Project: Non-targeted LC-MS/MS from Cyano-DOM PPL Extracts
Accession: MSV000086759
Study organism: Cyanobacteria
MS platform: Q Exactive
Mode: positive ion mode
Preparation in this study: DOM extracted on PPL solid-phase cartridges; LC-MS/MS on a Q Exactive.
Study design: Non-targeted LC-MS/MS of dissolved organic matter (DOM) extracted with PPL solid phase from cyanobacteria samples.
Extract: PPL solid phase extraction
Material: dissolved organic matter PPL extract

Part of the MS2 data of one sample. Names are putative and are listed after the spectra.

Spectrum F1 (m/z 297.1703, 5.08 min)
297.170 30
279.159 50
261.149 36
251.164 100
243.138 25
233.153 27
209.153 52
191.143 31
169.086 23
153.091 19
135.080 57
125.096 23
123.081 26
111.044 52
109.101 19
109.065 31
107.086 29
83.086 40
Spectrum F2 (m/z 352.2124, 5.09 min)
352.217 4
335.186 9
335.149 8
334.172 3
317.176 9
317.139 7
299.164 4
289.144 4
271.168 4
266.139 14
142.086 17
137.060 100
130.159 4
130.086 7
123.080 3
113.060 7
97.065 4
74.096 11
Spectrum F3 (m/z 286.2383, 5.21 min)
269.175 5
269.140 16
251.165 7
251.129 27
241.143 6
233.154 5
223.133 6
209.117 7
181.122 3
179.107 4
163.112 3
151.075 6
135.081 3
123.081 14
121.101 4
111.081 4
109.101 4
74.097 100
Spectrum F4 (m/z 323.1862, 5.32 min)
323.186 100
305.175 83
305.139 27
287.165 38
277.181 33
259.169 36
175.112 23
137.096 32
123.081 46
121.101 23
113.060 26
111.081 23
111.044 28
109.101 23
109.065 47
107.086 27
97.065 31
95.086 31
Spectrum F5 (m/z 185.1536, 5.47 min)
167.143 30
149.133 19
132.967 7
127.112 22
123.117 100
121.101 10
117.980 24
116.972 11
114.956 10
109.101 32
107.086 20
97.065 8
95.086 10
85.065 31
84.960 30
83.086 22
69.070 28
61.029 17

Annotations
F1 (297.1703): The ion is C16H25O5+.
Peaks:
- m/z 83.086 C6H11+
- m/z 107.086 C8H11+ loss of C8H14O5
- m/z 109.065 C7H9O+ loss of C9H16O4
- m/z 109.101 C8H13+ loss of C8H12O5
- m/z 111.044 C6H7O2+ loss of C10H18O3
- m/z 123.081 C8H11O+ loss of C8H14O4
- m/z 125.096 C8H13O+ loss of C8H12O4
- m/z 135.080 C9H11O+ loss of C7H14O4
- m/z 153.091 C9H13O2+ loss of C7H12O3
- m/z 169.086 C9H13O3+ loss of C7H12O2
- m/z 191.143 C13H19O+ loss of C3H6O4
- m/z 209.153 C13H21O2+ loss of C3H4O3
- m/z 233.153 C15H21O2+ loss of CH2O2 + H2O
- m/z 243.138 C16H19O2+ loss of 3 H2O
- m/z 251.164 C15H23O3+ loss of CH2O2
- m/z 261.149 C16H21O3+ loss of 2 H2O
- m/z 279.159 C16H23O4+ loss of H2O
- m/z 297.170 precursor
F2 (352.2124): The ion is C19H30NO5+. Estimated probability 0.99.
Peaks:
- m/z 74.096 C4H12N+
- m/z 97.065 C6H9O+
- m/z 113.060 C6H9O2+
- m/z 130.086 C6H12NO2+
- m/z 130.159 C8H20N+
- m/z 137.060 C8H9O2+
- m/z 142.086 C7H12NO2+
- m/z 266.139 C14H20NO4+ loss of C5H10O
- m/z 271.168 C18H23O2+ loss of CH7NO3
- m/z 289.144 C17H21O4+ loss of C2H9NO
- m/z 299.164 C19H23O3+ loss of 2 H2O + NH3
- m/z 317.176 C19H25O4+ loss of H2O + NH3
- m/z 335.186 C19H27O5+ loss of NH3
F3 (286.2383): The ion is C16H32NO3+. Estimated probability 0.99.
Peaks:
- m/z 74.097 C4H12N+
- m/z 111.081 C7H11O+ loss of C9H21NO2
- m/z 121.101 C9H13+ loss of C7H19NO3
- m/z 123.081 C8H11O+ loss of C8H21NO2
- m/z 151.075 C9H11O2+ loss of C7H21NO
F4 (323.1862): The ion is C18H27O5+. Estimated probability 0.99.
Peaks:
- m/z 95.086 C7H11+
- m/z 97.065 C6H9O+
- m/z 107.086 C8H11+
- m/z 109.065 C7H9O+
- m/z 109.101 C8H13+
- m/z 111.044 C6H7O2+
- m/z 111.081 C7H11O+
- m/z 113.060 C6H9O2+
- m/z 121.101 C9H13+
- m/z 123.081 C8H11O+
- m/z 137.096 C9H13O+ loss of C9H14O4
- m/z 175.112 C12H15O+ loss of C6H12O4
- m/z 259.169 C17H23O2+ loss of CH2O2 + H2O
- m/z 277.181 C17H25O3+ loss of CH2O2
- m/z 287.165 C18H23O3+ loss of 2 H2O
- m/z 305.175 C18H25O4+ loss of H2O
- m/z 323.186 precursor
F5 (185.1536): Likely formula C11H20O2 ([M+H]+, ion C11H21O2+). Estimated probability 0.93.
Peaks:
- m/z 61.029 C2H5O2+ loss of C9H16
- m/z 69.070 C5H9+ loss of C6H12O2
- m/z 83.086 C6H11+ loss of C5H10O2
- m/z 85.065 C5H9O+ loss of C6H12O
- m/z 95.086 C7H11+ loss of C4H10O2
- m/z 97.065 C6H9O+ loss of C5H12O
- m/z 107.086 C8H11+ loss of C3H10O2
- m/z 109.101 C8H13+ loss of C3H8O2
- m/z 121.101 C9H13+ loss of C2H8O2
- m/z 123.117 C9H15+ loss of C2H6O2
- m/z 127.112 C8H15O+ loss of C3H6O
- m/z 149.133 C11H17+ loss of 2 H2O
- m/z 167.143 C11H19O+ loss of H2O
Structure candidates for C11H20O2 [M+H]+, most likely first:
- undecane-2,9-dione, CCC(=O)CCCCCCC(C)=O 0.10
- CCC(=O)C1(C)CC(O)CC1(C)C 0.04
- other 0.86
